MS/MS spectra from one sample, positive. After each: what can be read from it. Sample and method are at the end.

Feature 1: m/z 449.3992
83.085 → 7 = C6H11+
97.101 → 14 = C7H13+
109.101 → 7 = C8H13+
119.085 → 9 = C9H11+
123.044 → 5 = C7H7O2+
139.075 → 20 = C8H11O2+
165.090 → 11 = C10H13O2+
169.086 → 8 = C9H13O3+
431.388 → 13 = C29H51O2+ loss of H2O
449.398 → 100 = C29H53O3+ (precursor)
ID: Ion formula C29H53O3+; adduct and structure open. RT = 19.4 min

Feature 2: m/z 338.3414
69.069 → 8 = C5H9+
83.085 → 23 = C6H11+
95.085 → 13 = C7H11+
97.101 → 21 = C7H13+
109.101 → 9 = C8H13+
114.091 → 7 = C6H12NO+
125.095 → 5
135.116 → 7 = C10H15+
139.113 → 4
149.131 → 4
198.185 → 3
321.314 → 18 = C22H41O+ loss of NH3
338.341 → 100 = C22H44NO+ (precursor)
ID: [M+H]+ of C22H43NO. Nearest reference: FA 22:1 amide; the fit is partial. RT = 19.4 min

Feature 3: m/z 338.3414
69.069 → 8 = C5H9+
83.085 → 20 = C6H11+
95.085 → 11 = C7H11+
97.101 → 20 = C7H13+
111.080 → 7 = C7H11O+
121.101 → 8 = C9H13+
135.117 → 5 = C10H15+
139.112 → 3 = C9H15O+
149.132 → 3 = C11H17+
184.171 → 3
212.199 → 3
321.315 → 17 = C22H41O+ loss of NH3
338.341 → 100 = C22H44NO+ (precursor)
ID: Ion formula C22H44NO+; adduct and structure open. Likely class: Fatty Acyls. RT = 19.4 min

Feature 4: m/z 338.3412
69.069 → 7 = C5H9+
83.085 → 18 = C6H11+
95.085 → 12 = C7H11+
97.101 → 17 = C7H13+
111.117 → 7 = C8H15+
121.101 → 10 = C9H13+
128.107 → 6 = C7H14NO+
149.132 → 5 = C11H17+
321.316 → 20 = C22H41O+ loss of NH3
338.342 → 100 = C22H44NO+ (precursor)
ID: [M+H]+ of FA 22:1 amide, C22H43NO. RT = 19.6 min

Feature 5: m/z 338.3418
69.069 → 11 = C5H9+
81.069 → 11 = C6H9+
83.085 → 21 = C6H11+
95.085 → 12 = C7H11+
97.101 → 19 = C7H13+
109.101 → 7 = C8H13+
114.091 → 8 = C6H12NO+
125.096 → 4
135.117 → 7 = C10H15+
149.132 → 4 = C11H17+
163.148 → 3
303.306 → 8
321.315 → 20 = C22H41O+ loss of NH3
338.342 → 100 = C22H44NO+ (precursor)
ID: Tentative: FA 22:1 amide (C22H43NO, [M+H]+). (fatty acid amide). RT = 19.7 min

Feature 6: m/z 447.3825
83.048 → 12 = C5H7O+
93.069 → 3 = C7H9+
107.085 → 2 = C8H11+
121.064 → 12 = C8H9O+
127.075 → 6 = C7H11O2+
139.075 → 45 = C8H11O2+
163.074 → 11 = C10H11O2+
181.086 → 5 = C10H13O3+
447.382 → 100 = C29H51O3+ (precursor)
ID: C29H51O3+; most likely C29H50O3 as [M+H]+. No structure assigned. RT = 19.9 min.
Structure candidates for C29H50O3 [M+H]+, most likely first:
  CC1=C(C)C(=O)C2(CCC(C)CCCC(C)CCCC(C)CCCC(C)C)OC2(C)C1=O 18%
  CC1=C(C)C2=C(CCC(C)(CCCC(C)CCCC(C)CCCC(C)C)O2)C(C)(O)C1=O 12%
  CC1=C(C)C(C)(O)C(=O)C2=C1OC(C)(CCCC(C)CCCC(C)CCCC(C)C)CC2 7%
  not listed 63%

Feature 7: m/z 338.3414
69.069 → 8 = C5H9+
83.085 → 20 = C6H11+
95.085 → 11 = C7H11+
97.101 → 20 = C7H13+
109.101 → 8 = C8H13+
114.091 → 7 = C6H12NO+
135.117 → 7 = C10H15+
149.132 → 3 = C11H17+
321.315 → 19 = C22H41O+ loss of NH3
338.341 → 100 = C22H44NO+ (precursor)
ID: Level 3: C22H43NO | [M+H]+ | FA 22:1 amide or isomer. Double-bond position and branching are not determined. RT = 19.9 min

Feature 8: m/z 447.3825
69.069 → 1
83.049 → 13 = C5H7O+
85.101 → 1
93.070 → 4 = C7H9+
97.101 → 2
107.085 → 2
111.080 → 2
121.065 → 12 = C8H9O+
123.080 → 2
127.075 → 8 = C7H11O2+
137.096 → 3 = C9H13O+
139.075 → 53 = C8H11O2+
149.095 → 2
163.075 → 11 = C10H11O2+
165.090 → 3 = C10H13O2+
181.086 → 8 = C10H13O3+
195.138 → 1
209.153 → 1
223.132 → 1
405.373 → 1
447.383 → 100 = C29H51O3+ (precursor)
ID: Ion formula C29H51O3+; adduct and structure open. RT = 19.9 min

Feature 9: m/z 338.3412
69.070 → 4 = C5H9+
79.054 → 4 = C6H7+
83.085 → 15 = C6H11+
95.085 → 11 = C7H11+
97.101 → 12 = C7H13+
109.101 → 9 = C8H13+
121.101 → 7 = C9H13+
149.131 → 4 = C11H17+
321.315 → 17 = C22H41O+ loss of NH3
338.342 → 100 = C22H44NO+ (precursor)
ID: Ion formula C22H44NO+; adduct and structure open. Likely class: Fatty Acyls. RT = 19.9 min

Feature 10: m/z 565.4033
69.069 → 3 = C5H9+
81.069 → 4
95.085 → 7 = C7H11+
105.069 → 10
119.085 → 14 = C9H11+
121.100 → 9
133.064 → 100 = C9H9O+
134.068 → 7
139.112 → 10 = C9H15O+ (piece *C1=C(C)C(=O)CCC1(C)C)
143.085 → 5
145.101 → 10 = C11H13+
147.116 → 9
157.101 → 11 = C12H13+
169.101 → 4
171.117 → 7 = C13H15+
173.133 → 3
183.116 → 4 = C14H15+
185.132 → 8 = C14H17+
191.143 → 7 = C13H19O+
197.132 → 5 = C15H17+
203.143 → 71 = C14H19O+ (piece *C=C(C)C=CC1=C(C)C(=O)CCC1(C)C)
209.133 → 6
215.143 → 9 = C15H19O+
229.158 → 3
269.191 → 4 = C19H25O+ (piece *C=C(C)C=CC=C(C)C=CC1=C(C)C(=O)CCC1(C)C)
283.205 → 5
363.268 → 14 = C26H35O+
565.403 → 24 = C40H53O2+ (precursor)
ID: Putatively Canthaxanthin (Euglenanone) (C40H52O2, [M+H]+): CC(C=CC=C(C)C=CC1=C(C)C(=O)CCC1(C)C)=CC=CC=C(C)C=CC=C(C)C=CC1=C(C)C(=O)CCC1(C)C. RT = 20.1 min

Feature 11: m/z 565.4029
81.070 → 6
95.085 → 9 = C7H11+
105.070 → 10
119.085 → 18 = C9H11+
133.065 → 100 = C9H9O+
137.096 → 7
145.101 → 12 = C11H13+
157.100 → 10 = C12H13+
161.095 → 10
171.117 → 7 = C13H15+
185.132 → 9 = C14H17+
187.147 → 5 = C14H19+
191.143 → 8 = C13H19O+
197.133 → 6 = C15H17+
203.143 → 73 = C14H19O+ (piece *C=C(C)C=CC1=C(C)C(=O)CCC1(C)C)
209.132 → 8 = C16H17+
215.143 → 7 = C15H19O+
269.190 → 5 = C19H25O+ (piece *C=C(C)C=CC=C(C)C=CC1=C(C)C(=O)CCC1(C)C)
363.269 → 13 = C26H35O+
565.403 → 36 = C40H53O2+ (precursor)
ID: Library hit: Canthaxanthin (Euglenanone); C40H52O2; [M+H]+; C1(C=CC(C)=CC=CC(C)=CC=CC=C(C)C=CC=C(C)C=CC2=C(C)C(=O)CCC2(C)C)=C(C)C(=O)CCC1(C)C. Belongs to Lipids and lipid-like molecules / Prenol lipids. RT = 20.1 min

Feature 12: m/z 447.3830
83.049 → 16 = C5H7O+
93.070 → 5 = C7H9+
121.064 → 13 = C8H9O+
139.075 → 53 = C8H11O2+
169.085 → 16 = C9H13O3+
447.382 → 100 = C29H51O3+ (precursor)
ID: Ion formula C29H51O3+; adduct and structure open. RT = 20.1 min.
Structure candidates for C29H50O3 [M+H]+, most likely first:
  CCC(C)CC(C)CC(C)CC(C)CCCCCCCCC1=C(C)C(=O)C=C(OC)C1=O 12%
  2-(4-nonylphenoxy)ethyl dodecanoate, CCCCCCCCCCCC(=O)OCCOc1ccc(CCCCCCCCC)cc1 8%
  not listed 80%

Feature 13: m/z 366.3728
69.069 → 5 = C5H9+
83.085 → 15 = C6H11+
95.085 → 8 = C7H11+
97.101 → 15 = C7H13+
111.116 → 8 = C8H15+
366.373 → 100 = C24H48NO+ (precursor)
ID: Ion formula C24H48NO+; adduct and structure open. RT = 20.3 min

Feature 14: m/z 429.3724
71.084 → 2
81.069 → 4 = C6H9+
85.101 → 3
95.085 → 5 = C7H11+
109.101 → 4
121.101 → 2
123.116 → 1
135.080 → 5 = C9H11O+
137.096 → 5 = C9H13O+
139.075 → 3
149.096 → 14 = C10H13O+
151.076 → 3
159.117 → 2
163.112 → 19 = C11H15O+
165.091 → 97 = C10H13O2+
175.112 → 6 = C12H15O+
177.091 → 18 = C11H13O2+
187.112 → 3
189.126 → 2
191.106 → 14 = C12H15O2+
201.128 → 3
205.122 → 14 = C13H17O2+
219.138 → 7 = C14H19O2+
233.154 → 3
261.185 → 1
303.231 → 2
373.311 → 1
429.372 → 100 = C29H49O2+ (precursor)
ID: Ion formula C29H49O2+; adduct and structure open. Likely class: Prenol lipids. RT = 20.4 min

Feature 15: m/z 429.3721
71.085 → 3
81.069 → 4
85.101 → 3
95.085 → 5 = C7H11+
97.101 → 1
107.085 → 3
109.101 → 5 = C8H13+
119.085 → 2
121.101 → 3
135.080 → 6 = C9H11O+
137.096 → 7 = C9H13O+
139.075 → 3
149.096 → 15 = C10H13O+
151.075 → 2
159.116 → 3
161.095 → 1
163.111 → 20 = C11H15O+
165.091 → 100 = C10H13O2+
166.094 → 10
173.132 → 3
175.111 → 5 = C12H15O+
177.091 → 20 = C11H13O2+
179.106 → 2
187.111 → 3
189.127 → 2
191.106 → 17 = C12H15O2+
201.127 → 3
203.106 → 2
205.122 → 14 = C13H17O2+
215.144 → 2
219.138 → 6 = C14H19O2+
233.154 → 3
247.169 → 1
275.201 → 1
303.232 → 2
429.372 → 88 = C29H49O2+ (precursor)
ID: Ion formula C29H49O2+; adduct and structure open. Likely class: Prenol lipids. RT = 20.4 min

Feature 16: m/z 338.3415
69.069 → 6 = C5H9+
83.085 → 15 = C6H11+
95.085 → 8 = C7H11+
97.101 → 14 = C7H13+
109.101 → 7 = C8H13+
111.116 → 6 = C8H15+
128.106 → 5
321.315 → 20 = C22H41O+ loss of NH3
338.342 → 100 = C22H44NO+ (precursor)
ID: Ion formula C22H44NO+; adduct and structure open. Likely class: Fatty Acyls. RT = 23.6 min

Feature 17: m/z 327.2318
81.069 → 5 = C6H9+
95.085 → 10 = C7H11+
109.101 → 10 = C8H13+
119.085 → 6 = C9H11+
131.085 → 18 = C10H11+
133.101 → 4
143.085 → 9 = C11H11+
145.102 → 17 = C11H13+
155.085 → 9 = C12H11+
159.117 → 7 = C12H15+
169.100 → 12 = C13H13+
173.132 → 40 = C13H17+
183.117 → 13 = C14H15+
185.134 → 6
197.132 → 14 = C15H17+
209.132 → 13 = C16H17+
211.148 → 11 = C16H19+
225.164 → 16 = C17H21+
237.165 → 10
267.211 → 100 = C20H27+ loss of C2H4O2
327.232 → 22 = C22H31O2+ (precursor)
ID: Ion formula C22H31O2+; adduct and structure open. RT = 24.0 min

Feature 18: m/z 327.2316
81.069 → 5 = C6H9+
95.085 → 13 = C7H11+
109.100 → 8 = C8H13+
119.085 → 6 = C9H11+
123.117 → 6 = C9H15+
131.085 → 17 = C10H11+
133.101 → 6 = C10H13+
141.070 → 3
143.085 → 9 = C11H11+
145.101 → 14 = C11H13+
155.085 → 9 = C12H11+
157.101 → 10 = C12H13+
159.116 → 8 = C12H15+
169.101 → 14 = C13H13+
173.132 → 40 = C13H17+
183.116 → 13 = C14H15+
185.132 → 7 = C14H17+
197.132 → 17 = C15H17+
209.133 → 14 = C16H17+
211.148 → 13 = C16H19+
225.163 → 17 = C17H21+
237.163 → 11 = C18H21+ loss of C4H10O2
267.211 → 100 = C20H27+ loss of C2H4O2
327.231 → 21 = C22H31O2+ (precursor)
ID: Ion formula C22H31O2+; adduct and structure open. RT = 24.0 min

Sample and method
Sample origin: Lobophora
Mass spectrometer: impact II
Preparation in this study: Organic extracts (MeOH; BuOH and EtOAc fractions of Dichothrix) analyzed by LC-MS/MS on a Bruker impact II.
Project: Sea Urchin Feeding studies
Accession: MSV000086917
